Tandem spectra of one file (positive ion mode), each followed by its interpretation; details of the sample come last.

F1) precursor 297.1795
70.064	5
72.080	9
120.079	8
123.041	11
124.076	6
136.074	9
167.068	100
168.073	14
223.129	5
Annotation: C15H25N2O4+; most likely C15H24N2O4 as [M+H]+. No structure assigned. Likely class: Phenols. tR 2.8 min.
Annotated peaks: 70.064 = C4H8N+; 72.080 = C4H10N+; 120.079 = C8H10N+; 123.041 = C7H7O2+; 124.076 = C7H10NO+; 136.074 = C8H10NO+; 167.068 = C9H11O3+; 223.129 = C13H19O3+ (loss of C2H6N2O)
Structure candidates for C15H24N2O4 [M+H]+, most likely first: COc1cc(CCC(=O)NCCCCN)cc(OC)c1O (in silico) 10%; COc1cc(CNCCCCNC(C)=O)cc(OC)c1O 7%; none of these 83%

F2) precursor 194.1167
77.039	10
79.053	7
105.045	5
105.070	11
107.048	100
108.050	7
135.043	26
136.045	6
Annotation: Ion formula C11H16NO2+; adduct and structure open. tR 2.5 min.
Annotated peaks: 77.039 = C6H5+; 79.053 = C6H7+; 105.070 = C8H9+ (loss of C3H7NO2); 107.048 = C7H7O+ (loss of C4H9NO); 135.043 = C8H7O2+ (loss of C3H9N)
Structure candidates, most likely first: (4-carboxyphenyl)methyl-trimethylazanium, C[N+](C)(C)Cc1ccc(C(=O)O)cc1 as [M]+ 14%; 2-phenyl-2-(trimethylazaniumyl)acetate, C[N+](C)(C)C(C(=O)[O-])c1ccccc1 as [M+H]+ 3%; C[N+](C)(C)CC(=O)c1ccc(O)cc1 as [M]+ (in silico) 3%; none of these 80%

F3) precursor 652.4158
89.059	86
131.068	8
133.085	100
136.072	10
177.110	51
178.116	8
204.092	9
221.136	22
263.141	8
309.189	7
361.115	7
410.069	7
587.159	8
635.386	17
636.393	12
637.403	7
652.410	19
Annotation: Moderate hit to HO-PEG14-OH, OCCOCCOCCOCCOCCOCCOCCOCCOCCOCCOCCOCCOCCOCCO; C28H58O15 as [M+NH4]+. The formula is firmer than the structure. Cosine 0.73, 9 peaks. tR 3.7 min.
Annotated peaks: 89.059 = C4H9O2+; 131.068 = C6H11O3+; 133.085 = C6H13O3+; 177.110 = C8H17O4+; 221.136 = C10H21O5+; 635.386 = C28H59O15+ (loss of NH3); 652.410 = C28H62NO15+ (precursor)

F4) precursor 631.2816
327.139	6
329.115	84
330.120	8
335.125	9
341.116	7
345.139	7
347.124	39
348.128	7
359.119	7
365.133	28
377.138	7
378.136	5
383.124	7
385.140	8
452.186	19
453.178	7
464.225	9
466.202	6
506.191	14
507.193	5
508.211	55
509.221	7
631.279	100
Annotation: Unassigned. tR 5.7 min.

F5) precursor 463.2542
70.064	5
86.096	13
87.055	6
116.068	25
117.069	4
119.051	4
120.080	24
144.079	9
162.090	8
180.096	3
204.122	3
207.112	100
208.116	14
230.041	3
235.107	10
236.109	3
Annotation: Ion formula C23H35N4O6+; adduct and structure open. Likely class: Polypeptides. tR 4.1 min.
Annotated peaks: 70.064 = C4H8N+; 86.096 = C5H12N+; 87.055 = C3H7N2O+; 116.068 = C5H10NO2+; 120.080 = C8H10N+; 144.079 = C10H10N+; 162.090 = C10H12NO+; 207.112 = C11H15N2O2+

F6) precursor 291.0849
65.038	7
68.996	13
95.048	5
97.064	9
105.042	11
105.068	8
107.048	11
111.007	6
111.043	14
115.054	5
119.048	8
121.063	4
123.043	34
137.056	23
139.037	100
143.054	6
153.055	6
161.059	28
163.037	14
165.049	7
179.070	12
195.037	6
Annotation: Level 3: C15H14O6 | [M+H]+ | epicatechin or isomer | Oc1cc(O)c2c(c1)OC(c1ccc(O)c(O)c1)C(O)C2 Ambiguous: 3`,4,4`,5,7-Pentahydroxyflavan (Oc1cc(O)c2c(c1)OC(c1ccc(O)c(O)c1)CC2O) fits too. Belongs to Phenylpropanoids and polyketides > Flavonoids. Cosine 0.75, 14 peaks. tR 3.2 min.
Annotated peaks: 65.038 = C5H5+; 68.996 = C3HO2+; 95.048 = C6H7O+; 107.048 = C7H7O+; 111.043 = C6H7O2+; 115.054 = C9H7+; 119.048 = C8H7O+; 123.043 = C7H7O2+; 139.037 = C7H7O3+; 161.059 = C10H9O2+; 163.037 = C9H7O3+; 179.070 = C10H11O3+

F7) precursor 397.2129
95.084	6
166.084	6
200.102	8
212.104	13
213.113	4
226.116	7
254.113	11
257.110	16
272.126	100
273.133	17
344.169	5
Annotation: Ion formula C23H29N2O4+; adduct and structure open. tR 4.8 min.
Annotated peaks: 95.084 = C7H11+; 166.084 = C9H12NO2+; 212.104 = C14H14NO+; 254.113 = C16H16NO2+; 272.126 = C16H18NO3+

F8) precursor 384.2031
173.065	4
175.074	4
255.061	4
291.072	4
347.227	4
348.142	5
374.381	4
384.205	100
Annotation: Not annotated. tR 3.8 min.

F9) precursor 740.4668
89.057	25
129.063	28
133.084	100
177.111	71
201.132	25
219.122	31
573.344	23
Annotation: Ion formula C32H70NO17+; adduct and structure open. Likely class: Organooxygen compounds. tR 3.8 min.
Annotated peaks: 89.057 = C4H9O2+; 133.084 = C6H13O3+; 177.111 = C8H17O4+; 219.122 = C10H19O5+

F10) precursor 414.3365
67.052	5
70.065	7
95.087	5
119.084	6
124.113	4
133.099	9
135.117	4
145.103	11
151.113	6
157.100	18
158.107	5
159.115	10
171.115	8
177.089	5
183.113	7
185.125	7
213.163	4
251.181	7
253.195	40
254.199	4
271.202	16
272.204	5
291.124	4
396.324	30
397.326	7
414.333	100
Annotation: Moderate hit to Solasodine, CC1CCC2(NC1)OC1CC3C4CC=C5CC(O)CCC5(C)C4CCC3(C)C1C2C; C27H43NO2 as [M+H]+. The formula is firmer than the structure. Class: Lipids and lipid-like molecules / Steroids and steroid derivatives. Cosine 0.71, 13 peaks. tR 5.3 min.
Annotated peaks: 70.065 = C4H8N+; 119.084 = C9H11+; 133.099 = C10H13+; 157.100 = C12H13+; 159.115 = C12H15+; 171.115 = C13H15+; 253.195 = C19H25+; 271.202 = C19H27O+; 396.324 = C27H42NO+ (loss of H2O); 414.333 = C27H44NO2+ (precursor)

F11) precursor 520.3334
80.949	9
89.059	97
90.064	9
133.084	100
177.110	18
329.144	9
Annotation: [M+NH4]+ of C22H46O12: undecaethylene glycol, OCCOCCOCCOCCOCCOCCOCCOCCOCCOCCOCCO. Likely class: Organooxygen compounds. tR 3.4 min.
Annotated peaks: 89.059 = C4H9O2+ (piece *CCOCCO); 133.084 = C6H13O3+ (piece *CCOCCOCCO); 177.110 = C8H17O4+ (piece *CCOCCOCCOCCO)
Structure candidates for C22H46O12 [M+NH4]+, most likely first: undecaethylene glycol, OCCOCCOCCOCCOCCOCCOCCOCCOCCOCCOCCO 94%; none of these 6%

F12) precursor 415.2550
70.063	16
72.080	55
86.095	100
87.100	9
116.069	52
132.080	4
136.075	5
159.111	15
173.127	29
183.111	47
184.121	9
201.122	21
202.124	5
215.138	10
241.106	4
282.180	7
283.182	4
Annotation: C19H35N4O6+; most likely C19H34N4O6 as [M+H]+. No structure assigned. Likely class: Polypeptides. tR 3.0 min.
Annotated peaks: 70.063 = C4H8N+; 72.080 = C4H10N+; 86.095 = C5H12N+; 116.069 = C5H10NO2+; 136.075 = C8H10NO+; 159.111 = C7H15N2O2+; 173.127 = C8H17N2O2+; 183.111 = C9H15N2O2+; 201.122 = C9H17N2O3+; 215.138 = C10H19N2O3+; 282.180 = C14H24N3O3+
Structure candidates for C19H34N4O6 [M+H]+, most likely first: CCC(C)C(N)C(=O)NC(CO)C(=O)NC(C(=O)N1CCCC1C(=O)O)C(C)C (in silico) 16%; none of these 84%

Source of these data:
Sample origin: Homo sapiens
MS platform: maXis
Study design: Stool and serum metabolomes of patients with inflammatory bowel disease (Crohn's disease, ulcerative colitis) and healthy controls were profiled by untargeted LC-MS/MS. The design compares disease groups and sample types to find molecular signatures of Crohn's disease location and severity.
Clinical group: ulcerative colitis
Material: feces
Study: IBD 200 Human Fecal and Serum Samples 020520
Accession: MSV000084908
